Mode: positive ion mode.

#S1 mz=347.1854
81.0701   152 "C6H9+"
95.0493   146 "C6H7O+"
95.0856   197 "C7H11+"
107.0855   204 "C8H11+"
109.0649   152 "C7H9O+"
119.0857   171 "C9H11+"
121.1012   140 "C9H13+"
133.1013   142 "C10H13+"
135.0806   156 "C9H11O+"
157.1009   152 "C12H13+"
269.1537   166 "C18H21O2+ (C2H6O3 lost)"
283.1693   178 "C19H23O2+ (CH2O2 + H2O lost)"
287.1643   279 "C18H23O3+ (C2H4O2 lost)"
301.1799   206 "C19H25O3+ (CH2O2 lost)"
311.1638   163 "C20H23O3+ (2 H2O lost)"
315.1590   148 "C19H23O4+ (CH4O lost)"
329.1745   427 "C20H25O4+ (H2O lost)"
347.1841   1000 "C20H27O5+ (precursor)"
What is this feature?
The ion is C20H27O5+. Confidence 0.99. Observed at 8.3 min.

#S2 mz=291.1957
93.0700   296 "C7H9+"
95.0857   362 "C7H11+"
107.0857   615 "C8H11+"
109.0650   311 "C7H9O+"
111.0806   524 "C7H11O+"
119.0856   332 "C9H11+"
129.0912   524 "C7H13O2+"
145.1012   390 "C11H13+"
151.0755   781 "C9H11O2+"
189.1279   511 "C13H17O+"
207.1382   637 "C13H19O2+ (C5H8O lost)"
231.1380   483 "C15H19O2+ (C3H8O lost)"
233.1537   1000 "C15H21O2+ (C3H6O lost)"
245.1542   299 "C16H21O2+ (C2H6O lost)"
273.1490   429
273.1851   520 "C18H25O2+ (H2O lost)"
274.1523   484
291.1956   880 "C18H27O3+ (precursor)"
Identity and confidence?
The ion is C18H27O3+. Confidence 0.99. Observed at 8.3 min.

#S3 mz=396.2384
83.0494   113 "C5H7O+"
95.0857   183 "C7H11+"
97.0649   157 "C6H9O+"
107.0857   121 "C8H11+"
113.0961   251 "C7H13O+"
155.1068   1000 "C9H15O2+"
165.0913   120 "C10H13O2+"
301.1804   147 "C19H25O3+ (C2H9NO3 lost)"
315.1958   124 "C20H27O3+ (CH7NO3 lost)"
319.1541   133 "C18H23O5+ (C3H11NO lost)"
329.1750   121 "C20H25O4+ (CH9NO2 lost)"
333.2029   108
343.1910   171 "C21H27O4+ (2 H2O + NH3 lost)"
347.1860   126 "C20H27O5+ (CH7NO lost)"
361.1634   141
361.2014   288 "C21H29O5+ (H2O + NH3 lost)"
379.1715   192
379.2173   149
Which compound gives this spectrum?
C21H34NO6+; most likely C21H30O6 as [M+NH4]+. No structure assigned. Confidence 0.97. Observed at 8.3 min.

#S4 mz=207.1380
93.0700   94 "C7H9+"
95.0856   84 "C7H11+"
105.0699   96 "C8H9+"
107.0855   109 "C8H11+"
119.0856   188 "C9H11+ (C4H8O2 lost)"
123.0805   157 "C8H11O+ (C5H8O lost)"
133.1013   88 "C10H13+ (C3H6O2 lost)"
147.0806   84 "C10H11O+ (C3H8O lost)"
147.1169   187 "C11H15+ (C2H4O2 lost)"
149.0963   145 "C10H13O+ (C3H6O lost)"
151.0756   151 "C9H11O2+ (C4H8 lost)"
151.1119   254 "C10H15O+ (C3H4O lost)"
161.1328   69 "C12H17+ (CH2O2 lost)"
165.1275   123 "C11H17O+ (C2H2O lost)"
171.1170   102 "C13H15+ (2 H2O lost)"
189.0912   139
189.1274   179 "C13H17O+ (H2O lost)"
207.1382   1000 "C13H19O2+ (precursor)"
Which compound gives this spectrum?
The ion is C13H19O2+. Confidence 1.00. Observed at 8.3 min.

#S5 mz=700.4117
81.0700   40
87.0442   35
89.0599   161 "C4H9O2+"
99.0442   1000 "C5H7O2+"
99.0806   62 "C6H11O+"
133.0860   106 "C6H13O3+"
143.0705   32
357.1917   48 "C18H29O7+"
Which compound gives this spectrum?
C32H62NO15+; most likely C32H58O15 as [M+NH4]+. No structure assigned. Likely class: Carboxylic acids and derivatives. Confidence 0.99. Observed at 8.3 min.

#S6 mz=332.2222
85.0650   681 "C5H9O+"
162.1279   62 "C11H16N+"
230.1540   86 "C15H20NO+"
248.1647   1000 "C15H22NO2+ (C5H8O lost)"
314.2126   59 "C20H28NO2+ (H2O lost)"
315.1598   38
332.2226   903 "C20H30NO3+ (precursor)"
Identity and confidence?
The ion is C20H30NO3+. Confidence 1.00. Observed at 8.3 min.

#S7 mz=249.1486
95.0492   91 "C6H7O+"
119.0858   109 "C9H11+"
123.0442   109 "C7H7O2+"
133.1012   89 "C10H13+"
145.1012   76 "C11H13+"
147.0804   90 "C10H11O+"
147.1171   103 "C11H15+"
165.0910   129 "C10H13O2+ (C5H8O lost)"
175.0755   138 "C11H11O2+ (C4H10O lost)"
175.1119   107 "C12H15O+ (C3H6O2 lost)"
189.0914   101 "C12H13O2+ (C3H8O lost)"
189.1275   166 "C13H17O+ (C2H4O2 lost)"
203.1435   121 "C14H19O+ (CH2O2 lost)"
207.1017   74 "C12H15O3+ (C3H6 lost)"
207.1380   141 "C13H19O2+ (C2H2O lost)"
217.0860   96
231.1380   259 "C15H19O2+ (H2O lost)"
249.1488   1000 "C15H21O3+ (precursor)"
Annotation?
The ion is C15H21O3+. Likely class: Prenol lipids. Confidence 1.00. Observed at 8.4 min.

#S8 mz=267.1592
95.0493   197 "C6H7O+"
103.0391   256 "C4H7O3+"
107.0856   185 "C8H11+"
109.0649   160 "C7H9O+"
109.1012   130 "C8H13+"
119.0858   148 "C9H11+"
121.1014   157 "C9H13+"
133.1015   135 "C10H13+"
147.1169   156 "C11H15+"
165.1275   1000 "C11H17O+"
189.1278   140 "C13H17O+ (C2H6O3 lost)"
193.0862   286 "C11H13O3+ (C4H10O lost)"
207.1382   247 "C13H19O2+ (C2H4O2 lost)"
221.1535   130 "C14H21O2+ (CH2O2 lost)"
231.1384   155 "C15H19O2+ (2 H2O lost)"
235.1330   136 "C14H19O3+ (CH4O lost)"
249.1487   622 "C15H21O3+ (H2O lost)"
267.1590   788 "C15H23O4+ (precursor)"
Annotation?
The ion is C15H23O4+. Confidence 1.00. Observed at 8.5 min.

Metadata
Source given for the study: Ocean Environmental Samples
Acquired on: Q Exactive
This injection: method: Q Exactive; setting: ocean, CCE P2107 cruise
Title: 220420 CCEP2107JA EnvMetabOrbi
Tags: Ocean
MassIVE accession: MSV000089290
